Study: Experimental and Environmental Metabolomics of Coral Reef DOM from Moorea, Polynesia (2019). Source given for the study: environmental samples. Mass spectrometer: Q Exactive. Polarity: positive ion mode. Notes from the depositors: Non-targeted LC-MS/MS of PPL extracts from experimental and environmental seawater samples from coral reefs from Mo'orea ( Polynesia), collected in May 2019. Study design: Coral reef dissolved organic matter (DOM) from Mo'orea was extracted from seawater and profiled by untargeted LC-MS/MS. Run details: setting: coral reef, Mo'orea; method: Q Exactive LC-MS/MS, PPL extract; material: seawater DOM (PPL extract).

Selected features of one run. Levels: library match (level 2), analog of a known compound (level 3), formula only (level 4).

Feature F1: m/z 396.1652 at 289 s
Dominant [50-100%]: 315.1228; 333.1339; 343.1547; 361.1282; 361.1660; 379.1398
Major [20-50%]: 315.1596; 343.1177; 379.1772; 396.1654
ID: The ion is C19H26NO8+. Estimated probability 0.99.
Peaks: m/z 396.1654 precursor | m/z 379.1398 C19H23O8+ loss of NH3 | m/z 361.1282 C19H21O7+ loss of H2O + NH3 | m/z 343.1177 C19H19O6+ loss of 2 H2O + NH3 | m/z 333.1339 C18H21O6+ loss of CH5NO2 | m/z 315.1228 C18H19O5+ loss of CH7NO3

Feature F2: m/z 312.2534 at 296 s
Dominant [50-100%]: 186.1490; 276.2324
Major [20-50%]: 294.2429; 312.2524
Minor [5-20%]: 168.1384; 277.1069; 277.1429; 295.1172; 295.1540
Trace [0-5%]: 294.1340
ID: Likely formula C18H33NO3 ([M+H]+, ion C18H34NO3+). Estimated probability 0.77.
Peaks: m/z 312.2524 precursor | m/z 294.2429 C18H32NO2+ loss of H2O | m/z 276.2324 C18H30NO+ loss of 2 H2O | m/z 186.1490 C10H20NO2+ | m/z 168.1384 C10H18NO+

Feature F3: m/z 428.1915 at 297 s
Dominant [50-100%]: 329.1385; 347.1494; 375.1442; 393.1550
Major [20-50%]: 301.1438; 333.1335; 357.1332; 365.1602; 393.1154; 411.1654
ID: Likely formula C20H26O9 ([M+NH4]+, ion C20H30NO9+). Estimated probability 0.99.
Peaks: m/z 411.1654 C20H27O9+ loss of NH3 | m/z 393.1550 C20H25O8+ loss of H2O + NH3 | m/z 375.1442 C20H23O7+ loss of 2 H2O + NH3 | m/z 365.1602 C19H25O7+ loss of CH5NO2 | m/z 357.1332 C20H21O6+ loss of H9NO3 | m/z 347.1494 C19H23O6+ loss of CH7NO3 | m/z 333.1335 C18H21O6+ loss of C2H9NO3 | m/z 329.1385 C19H21O5+ loss of CH9NO4 | m/z 301.1438 C18H21O4+

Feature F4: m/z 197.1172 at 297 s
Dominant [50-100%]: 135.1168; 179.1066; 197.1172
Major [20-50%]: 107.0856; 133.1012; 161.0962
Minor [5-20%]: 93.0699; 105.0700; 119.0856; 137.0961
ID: Neutral formula C11H16O3 ([M+H]+); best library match Loliolide, SMILES CC1(C)CC(O)CC2(C)OC(=O)C=C12.
Peaks: m/z 197.1172 precursor | m/z 179.1066 C11H15O2+ loss of H2O | m/z 161.0962 C11H13O+ loss of 2 H2O | m/z 137.0961 C9H13O+ loss of C2H4O2 | m/z 135.1168 C10H15+ loss of CH2O3 | m/z 133.1012 C10H13+ loss of CH2O2 + H2O | m/z 119.0856 C9H11+ loss of C2H6O3 | m/z 107.0856 C8H11+ loss of C3H6O3 | m/z 105.0700 C8H9+ loss of C3H8O3 | m/z 93.0699 C7H9+

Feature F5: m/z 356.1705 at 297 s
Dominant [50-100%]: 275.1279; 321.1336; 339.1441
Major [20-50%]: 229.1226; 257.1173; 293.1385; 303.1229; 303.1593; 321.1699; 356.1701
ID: The ion is C17H26NO7+. Estimated probability 1.00.
Peaks: m/z 356.1701 precursor | m/z 339.1441 C17H23O7+ loss of NH3 | m/z 321.1336 C17H21O6+ loss of H2O + NH3 | m/z 303.1229 C17H19O5+ loss of 2 H2O + NH3 | m/z 293.1385 C16H21O5+ loss of CH5NO2 | m/z 275.1279 C16H19O4+ loss of CH7NO3 | m/z 257.1173 C16H17O3+ loss of CH9NO4 | m/z 229.1226 C15H17O2+

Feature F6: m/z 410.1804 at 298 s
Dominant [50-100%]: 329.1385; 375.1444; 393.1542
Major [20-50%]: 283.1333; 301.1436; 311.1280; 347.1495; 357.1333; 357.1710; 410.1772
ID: Likely formula C20H24O8 ([M+NH4]+, ion C20H28NO8+). Estimated probability 0.97.
Peaks: m/z 410.1772 precursor | m/z 393.1542 C20H25O8+ loss of NH3 | m/z 375.1444 C20H23O7+ loss of H2O + NH3 | m/z 357.1333 C20H21O6+ loss of 2 H2O + NH3 | m/z 347.1495 C19H23O6+ loss of CH5NO2 | m/z 329.1385 C19H21O5+ loss of CH7NO3 | m/z 311.1280 C19H19O4+ loss of CH9NO4 | m/z 301.1436 C18H21O4+ | m/z 283.1333 C18H19O3+

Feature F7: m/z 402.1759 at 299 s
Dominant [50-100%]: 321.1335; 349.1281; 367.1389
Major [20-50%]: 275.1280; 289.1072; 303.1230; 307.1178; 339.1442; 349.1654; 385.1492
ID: Likely formula C18H24O9 ([M+NH4]+, ion C18H28NO9+). Estimated probability 0.97.
Peaks: m/z 385.1492 C18H25O9+ loss of NH3 | m/z 367.1389 C18H23O8+ loss of H2O + NH3 | m/z 349.1281 C18H21O7+ loss of 2 H2O + NH3 | m/z 339.1442 C17H23O7+ loss of CH5NO2 | m/z 321.1335 C17H21O6+ loss of CH7NO3 | m/z 307.1178 C16H19O6+ loss of C2H9NO3 | m/z 303.1230 C17H19O5+ loss of CH9NO4 | m/z 289.1072 C16H17O5+ | m/z 275.1280 C16H19O4+

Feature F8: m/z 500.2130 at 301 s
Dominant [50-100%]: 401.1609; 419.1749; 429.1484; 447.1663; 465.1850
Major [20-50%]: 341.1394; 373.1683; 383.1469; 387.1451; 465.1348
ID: Likely formula C23H30O11 ([M+NH4]+, ion C23H34NO11+). Estimated probability 0.92.
Candidates for C23H30O11 [M+NH4]+, with the chance of each: COC(=O)C12OCC34C(CC5C(C)CC(=O)C(O)C5(C)C3C(O)C1O)OC(=O)C(OC(C)=O)C24 12% | C=C(C)C1CC2OC(=O)C(OC(C)=O)C3C4(C(=O)OC)OCC23C(C(O)C4O)C1(C)CC(=O)O 3% | none of these 85%
Peaks: m/z 447.1663 C23H27O9+ loss of 2 H2O + NH3 | m/z 401.1609 C22H25O7+ loss of CH9NO4 | m/z 387.1451 C21H23O7+ | m/z 341.1394 C20H21O5+

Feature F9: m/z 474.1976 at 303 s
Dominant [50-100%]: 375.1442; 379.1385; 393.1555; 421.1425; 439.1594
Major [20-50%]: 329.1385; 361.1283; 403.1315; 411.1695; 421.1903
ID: The ion is C21H32NO11+. Estimated probability 0.95.
Peaks: m/z 439.1594 C21H27O10+ loss of H2O + NH3 | m/z 393.1555 C20H25O8+ loss of CH7NO3 | m/z 379.1385 C19H23O8+ loss of C2H9NO3 | m/z 375.1442 C20H23O7+ loss of CH9NO4 | m/z 361.1283 C19H21O7+ | m/z 329.1385 C19H21O5+

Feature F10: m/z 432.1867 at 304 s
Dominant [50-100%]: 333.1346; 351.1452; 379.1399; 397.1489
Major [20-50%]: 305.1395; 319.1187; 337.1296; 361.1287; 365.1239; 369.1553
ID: Likely formula C19H26O10 ([M+NH4]+, ion C19H30NO10+). Estimated probability 0.92.
Peaks: m/z 397.1489 C19H25O9+ loss of H2O + NH3 | m/z 379.1399 C19H23O8+ loss of 2 H2O + NH3 | m/z 369.1553 C18H25O8+ loss of CH5NO2 | m/z 365.1239 C18H21O8+ loss of CH9NO2 | m/z 361.1287 C19H21O7+ loss of H9NO3 | m/z 319.1187 C17H19O6+ | m/z 305.1395 C17H21O5+

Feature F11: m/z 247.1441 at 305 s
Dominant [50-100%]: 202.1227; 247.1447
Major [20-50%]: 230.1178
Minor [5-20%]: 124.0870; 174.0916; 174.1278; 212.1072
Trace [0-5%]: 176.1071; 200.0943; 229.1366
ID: The ion is C14H19N2O2+. Estimated probability 1.00.
Peaks: m/z 247.1447 precursor | m/z 230.1178 C14H16NO2+ loss of NH3 | m/z 212.1072 C14H14NO+ loss of H2O + NH3 | m/z 202.1227 C13H16NO+ loss of CH3NO | m/z 174.1278 C12H16N+ loss of C2H3NO2 | m/z 174.0916 C11H12NO+ loss of C3H7NO

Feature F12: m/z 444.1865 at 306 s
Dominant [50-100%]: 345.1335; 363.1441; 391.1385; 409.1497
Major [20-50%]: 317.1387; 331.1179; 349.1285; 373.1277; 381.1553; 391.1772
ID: Likely formula C20H26O10 ([M+NH4]+, ion C20H30NO10+). Estimated probability 0.97.
Peaks: m/z 409.1497 C20H25O9+ loss of H2O + NH3 | m/z 391.1385 C20H23O8+ loss of 2 H2O + NH3 | m/z 381.1553 C19H25O8+ loss of CH5NO2 | m/z 373.1277 C20H21O7+ loss of H9NO3 | m/z 363.1441 C19H23O7+ loss of CH7NO3 | m/z 349.1285 C18H21O7+ loss of C2H9NO3 | m/z 345.1335 C19H21O6+ loss of CH9NO4 | m/z 331.1179 C18H19O6+ | m/z 317.1387 C18H21O5+

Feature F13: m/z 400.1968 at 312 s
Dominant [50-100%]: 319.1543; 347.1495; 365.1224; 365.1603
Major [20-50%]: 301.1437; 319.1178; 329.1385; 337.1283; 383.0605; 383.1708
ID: Likely formula C19H26O8 ([M+NH4]+, ion C19H30NO8+). Estimated probability 0.99.
Peaks: m/z 383.1708 C19H27O8+ loss of NH3 | m/z 365.1603 C19H25O7+ loss of H2O + NH3 | m/z 347.1495 C19H23O6+ loss of 2 H2O + NH3 | m/z 337.1283 C17H21O7+ loss of C2H9NO | m/z 329.1385 C19H21O5+ loss of H9NO3 | m/z 319.1543 C18H23O5+ loss of CH7NO3 | m/z 319.1178 C17H19O6+ loss of C2H11NO2 | m/z 301.1437 C18H21O4+ loss of CH9NO4

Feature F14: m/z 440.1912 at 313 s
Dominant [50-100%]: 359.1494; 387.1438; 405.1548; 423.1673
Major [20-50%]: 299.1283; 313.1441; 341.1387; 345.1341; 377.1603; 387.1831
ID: Likely formula C21H26O9 ([M+NH4]+, ion C21H30NO9+). Estimated probability 0.99.
Peaks: m/z 405.1548 C21H25O8+ loss of H2O + NH3 | m/z 387.1438 C21H23O7+ loss of 2 H2O + NH3 | m/z 377.1603 C20H25O7+ loss of CH5NO2 | m/z 359.1494 C20H23O6+ loss of CH7NO3 | m/z 345.1341 C19H21O6+ loss of C2H9NO3 | m/z 341.1387 C20H21O5+ loss of CH9NO4 | m/z 313.1441 C19H21O4+ | m/z 299.1283 C18H19O4+

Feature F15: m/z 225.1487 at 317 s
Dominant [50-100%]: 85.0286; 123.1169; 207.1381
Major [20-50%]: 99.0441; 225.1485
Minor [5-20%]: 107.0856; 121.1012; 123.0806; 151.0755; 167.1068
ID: The ion is C13H21O3+. Estimated probability 1.00.
Peaks: m/z 225.1485 precursor | m/z 207.1381 C13H19O2+ loss of H2O | m/z 167.1068 C10H15O2+ loss of C3H6O | m/z 151.0755 C9H11O2+ loss of C4H10O | m/z 123.1169 C9H15+ | m/z 123.0806 C8H11O+ | m/z 121.1012 C9H13+ | m/z 107.0856 C8H11+ | m/z 99.0441 C5H7O2+ | m/z 85.0286 C4H5O2+

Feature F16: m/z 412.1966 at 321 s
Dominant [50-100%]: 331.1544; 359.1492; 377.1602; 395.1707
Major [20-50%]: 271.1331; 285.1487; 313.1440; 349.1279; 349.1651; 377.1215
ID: Likely formula C20H26O8 ([M+NH4]+, ion C20H30NO8+). Estimated probability 0.97.
Peaks: m/z 395.1707 C20H27O8+ loss of NH3 | m/z 377.1602 C20H25O7+ loss of H2O + NH3 | m/z 359.1492 C20H23O6+ loss of 2 H2O + NH3 | m/z 349.1651 C19H25O6+ loss of CH5NO2 | m/z 349.1279 C18H21O7+ loss of C2H9NO | m/z 331.1544 C19H23O5+ loss of CH7NO3 | m/z 313.1440 C19H21O4+ loss of CH9NO4 | m/z 285.1487 C18H21O3+ | m/z 271.1331 C17H19O3+

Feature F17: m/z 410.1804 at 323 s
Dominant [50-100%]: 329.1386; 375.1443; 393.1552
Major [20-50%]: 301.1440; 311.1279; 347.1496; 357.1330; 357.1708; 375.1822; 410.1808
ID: Likely formula C20H24O8 ([M+NH4]+, ion C20H28NO8+). Estimated probability 0.97.
Peaks: m/z 410.1808 precursor | m/z 393.1552 C20H25O8+ loss of NH3 | m/z 375.1443 C20H23O7+ loss of H2O + NH3 | m/z 357.1330 C20H21O6+ loss of 2 H2O + NH3 | m/z 347.1496 C19H23O6+ loss of CH5NO2 | m/z 329.1386 C19H21O5+ loss of CH7NO3 | m/z 311.1279 C19H19O4+ loss of CH9NO4 | m/z 301.1440 C18H21O4+

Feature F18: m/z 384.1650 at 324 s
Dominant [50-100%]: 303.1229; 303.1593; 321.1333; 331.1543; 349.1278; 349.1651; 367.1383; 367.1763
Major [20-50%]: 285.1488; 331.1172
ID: Likely formula C18H22O8 ([M+NH4]+, ion C18H26NO8+). Estimated probability 0.96.
Peaks: m/z 367.1383 C18H23O8+ loss of NH3 | m/z 349.1278 C18H21O7+ loss of H2O + NH3 | m/z 331.1172 C18H19O6+ loss of 2 H2O + NH3 | m/z 321.1333 C17H21O6+ loss of CH5NO2 | m/z 303.1229 C17H19O5+ loss of CH7NO3

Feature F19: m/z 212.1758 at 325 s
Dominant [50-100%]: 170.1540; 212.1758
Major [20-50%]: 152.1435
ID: Likely formula C11H21N3O ([M+H]+, ion C11H22N3O+). Estimated probability 0.79.
Candidates for C11H21N3O [M+H]+, with the chance of each: 6-epi-monanchorin, CCCCCC1OC2CCC1NC(=N)N2 10% | none of these 90%
Peaks: m/z 212.1758 precursor | m/z 170.1540 C10H20NO+ loss of CH2N2 | m/z 152.1435 C10H18N+ loss of CH4N2O

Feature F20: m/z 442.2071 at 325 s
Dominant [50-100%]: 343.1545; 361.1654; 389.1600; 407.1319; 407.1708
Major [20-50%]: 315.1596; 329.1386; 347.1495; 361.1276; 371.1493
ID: Likely formula C21H28O9 ([M+NH4]+, ion C21H32NO9+). Estimated probability 0.98.
Peaks: m/z 407.1708 C21H27O8+ loss of H2O + NH3 | m/z 389.1600 C21H25O7+ loss of 2 H2O + NH3 | m/z 371.1493 C21H23O6+ loss of H9NO3 | m/z 361.1654 C20H25O6+ loss of CH7NO3 | m/z 361.1276 C19H21O7+ loss of C2H11NO2 | m/z 347.1495 C19H23O6+ loss of C2H9NO3 | m/z 343.1545 C20H23O5+ loss of CH9NO4 | m/z 329.1386 C19H21O5+ | m/z 315.1596 C19H23O4+

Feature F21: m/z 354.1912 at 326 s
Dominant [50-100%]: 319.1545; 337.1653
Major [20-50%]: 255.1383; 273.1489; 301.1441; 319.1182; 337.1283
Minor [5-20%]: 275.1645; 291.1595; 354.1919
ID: Likely formula C18H24O6 ([M+NH4]+, ion C18H28NO6+). Estimated probability 0.97.
Peaks: m/z 354.1919 precursor | m/z 337.1653 C18H25O6+ loss of NH3 | m/z 319.1545 C18H23O5+ loss of H2O + NH3 | m/z 301.1441 C18H21O4+ loss of 2 H2O + NH3 | m/z 291.1595 C17H23O4+ loss of CH5NO2 | m/z 275.1645 C17H23O3+ loss of CH5NO3 | m/z 273.1489 C17H21O3+ loss of CH7NO3 | m/z 255.1383 C17H19O2+ loss of CH9NO4

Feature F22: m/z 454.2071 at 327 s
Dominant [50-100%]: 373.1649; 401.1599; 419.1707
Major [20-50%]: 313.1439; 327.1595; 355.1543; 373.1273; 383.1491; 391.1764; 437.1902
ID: Likely formula C22H28O9 ([M+NH4]+, ion C22H32NO9+). Estimated probability 0.96.
Peaks: m/z 419.1707 C22H27O8+ loss of H2O + NH3 | m/z 401.1599 C22H25O7+ loss of 2 H2O + NH3 | m/z 391.1764 C21H27O7+ loss of CH5NO2 | m/z 383.1491 C22H23O6+ loss of H9NO3 | m/z 373.1649 C21H25O6+ loss of CH7NO3 | m/z 355.1543 C21H23O5+ loss of CH9NO4 | m/z 327.1595 C20H23O4+ | m/z 313.1439 C19H21O4+

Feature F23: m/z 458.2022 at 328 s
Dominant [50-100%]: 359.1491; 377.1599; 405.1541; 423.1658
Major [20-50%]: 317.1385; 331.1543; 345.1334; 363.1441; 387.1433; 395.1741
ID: Likely formula C21H28O10 ([M+NH4]+, ion C21H32NO10+). Estimated probability 0.98.
Peaks: m/z 423.1658 C21H27O9+ loss of H2O + NH3 | m/z 405.1541 C21H25O8+ loss of 2 H2O + NH3 | m/z 387.1433 C21H23O7+ loss of H9NO3 | m/z 377.1599 C20H25O7+ loss of CH7NO3 | m/z 363.1441 C19H23O7+ loss of C2H9NO3 | m/z 359.1491 C20H23O6+ loss of CH9NO4 | m/z 345.1334 C19H21O6+ | m/z 331.1543 C19H23O5+ | m/z 317.1385 C18H21O5+

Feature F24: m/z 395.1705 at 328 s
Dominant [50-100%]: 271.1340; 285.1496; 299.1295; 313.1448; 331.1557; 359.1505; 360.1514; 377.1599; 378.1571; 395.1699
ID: Likely formula C20H26O8 ([M+H]+, ion C20H27O8+). Estimated probability 0.93.
Peaks: m/z 395.1699 precursor | m/z 377.1599 C20H25O7+ loss of H2O | m/z 285.1496 C18H21O3+ | m/z 271.1340 C17H19O3+

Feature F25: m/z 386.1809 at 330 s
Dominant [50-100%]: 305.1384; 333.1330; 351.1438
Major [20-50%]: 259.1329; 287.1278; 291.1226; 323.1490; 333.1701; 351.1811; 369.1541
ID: Likely formula C18H24O8 ([M+NH4]+, ion C18H28NO8+). Estimated probability 0.98.
Peaks: m/z 369.1541 C18H25O8+ loss of NH3 | m/z 351.1438 C18H23O7+ loss of H2O + NH3 | m/z 333.1330 C18H21O6+ loss of 2 H2O + NH3 | m/z 323.1490 C17H23O6+ loss of CH5NO2 | m/z 305.1384 C17H21O5+ loss of CH7NO3 | m/z 291.1226 C16H19O5+ loss of C2H9NO3 | m/z 287.1278 C17H19O4+ loss of CH9NO4 | m/z 259.1329 C16H19O3+

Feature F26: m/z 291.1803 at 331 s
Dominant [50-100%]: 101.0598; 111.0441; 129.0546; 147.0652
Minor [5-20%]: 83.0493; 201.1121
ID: Likely formula C14H26O6 ([M+H]+, ion C14H27O6+). Estimated probability 0.99.
Peaks: m/z 201.1121 C10H17O4+ loss of C4H10O2 | m/z 147.0652 C6H11O4+ | m/z 129.0546 C6H9O3+ | m/z 111.0441 C6H7O2+ | m/z 101.0598 C5H9O2+ | m/z 83.0493 C5H7O+

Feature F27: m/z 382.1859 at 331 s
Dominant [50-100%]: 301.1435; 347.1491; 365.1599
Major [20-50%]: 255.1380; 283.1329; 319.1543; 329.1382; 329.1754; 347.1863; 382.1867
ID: Likely formula C19H24O7 ([M+NH4]+, ion C19H28NO7+). Estimated probability 0.98.
Peaks: m/z 382.1867 precursor | m/z 365.1599 C19H25O7+ loss of NH3 | m/z 347.1491 C19H23O6+ loss of H2O + NH3 | m/z 329.1382 C19H21O5+ loss of 2 H2O + NH3 | m/z 319.1543 C18H23O5+ loss of CH5NO2 | m/z 301.1435 C18H21O4+ loss of CH7NO3 | m/z 283.1329 C18H19O3+ loss of CH9NO4 | m/z 255.1380 C17H19O2+

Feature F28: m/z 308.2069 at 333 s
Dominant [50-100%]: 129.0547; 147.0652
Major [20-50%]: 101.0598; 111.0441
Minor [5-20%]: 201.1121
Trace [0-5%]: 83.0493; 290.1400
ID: Likely formula C14H26O6 ([M+NH4]+, ion C14H30NO6+). Estimated probability 0.99.
Candidates for C14H26O6 [M+NH4]+, with the chance of each: AA-BD2 linear, O=C(CCCCC(=O)OCCCCO)OCCCCO 8% | bis(1-hydroxybutyl) hexanedioate, CCCC(O)OC(=O)CCCCC(=O)OC(O)CCC 5% | none of these 87%
Peaks: m/z 147.0652 C6H11O4+ | m/z 129.0547 C6H9O3+ | m/z 111.0441 C6H7O2+ | m/z 101.0598 C5H9O2+ | m/z 83.0493 C5H7O+

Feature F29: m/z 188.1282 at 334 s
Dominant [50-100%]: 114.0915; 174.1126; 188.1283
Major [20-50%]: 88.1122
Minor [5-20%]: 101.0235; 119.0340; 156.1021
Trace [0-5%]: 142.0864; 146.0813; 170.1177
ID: Likely formula C9H17NO3 ([M+H]+, ion C9H18NO3+). Estimated probability 0.93.
Candidates for C9H17NO3 [M+H]+, with the chance of each: methyl 3-(3-methylbutylamino)-3-oxopropanoate, COC(=O)CC(=O)NCCC(C)C 11% | none of these 89%
Peaks: m/z 188.1283 precursor | m/z 174.1126 C8H16NO3+ loss of CH2 | m/z 170.1177 C9H16NO2+ loss of H2O | m/z 156.1021 C8H14NO2+ loss of CH4O | m/z 146.0813 C6H12NO3+ loss of C3H6 | m/z 142.0864 C7H12NO2+ loss of C2H6O | m/z 114.0915 C6H12NO+ loss of C3H6O2 | m/z 101.0235 C4H5O3+ loss of C5H13N | m/z 88.1122 C5H14N+

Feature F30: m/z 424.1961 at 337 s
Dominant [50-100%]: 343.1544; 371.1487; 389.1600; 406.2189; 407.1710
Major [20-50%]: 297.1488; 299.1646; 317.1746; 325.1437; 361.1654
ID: Likely formula C21H26O8 ([M+NH4]+, ion C21H30NO8+). Estimated probability 0.94.
Peaks: m/z 407.1710 C21H27O8+ loss of NH3 | m/z 389.1600 C21H25O7+ loss of H2O + NH3 | m/z 371.1487 C21H23O6+ loss of 2 H2O + NH3 | m/z 361.1654 C20H25O6+ loss of CH5NO2 | m/z 343.1544 C20H23O5+ loss of CH7NO3 | m/z 325.1437 C20H21O4+ loss of CH9NO4 | m/z 317.1746 C19H25O4+ | m/z 299.1646 C19H23O3+ | m/z 297.1488 C19H21O3+
